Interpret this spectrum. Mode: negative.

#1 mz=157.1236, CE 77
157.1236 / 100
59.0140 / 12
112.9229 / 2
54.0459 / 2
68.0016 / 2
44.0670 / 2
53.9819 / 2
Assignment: Ion C9H17O2-, likely [M-H]- of C9H18O2; structure open. (p = 0.97). Retention time: 59 s.
Candidates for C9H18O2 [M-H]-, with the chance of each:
Heptyl acetate, CCCCCCCOC(C)=O 0.33
something else 0.67
Annotated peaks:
59.0140 = C2H3O2- (C7H14 lost)
157.1236 = C9H17O2- precursor

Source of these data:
Sample origin: Escherichia coli
Mass spectrometer: Thermo Orbitrap Exploris 240
Dose: 4x MIC
Material: bacterial cell pellet
Strain: clinical isolate
Time: 2 h
Dataset: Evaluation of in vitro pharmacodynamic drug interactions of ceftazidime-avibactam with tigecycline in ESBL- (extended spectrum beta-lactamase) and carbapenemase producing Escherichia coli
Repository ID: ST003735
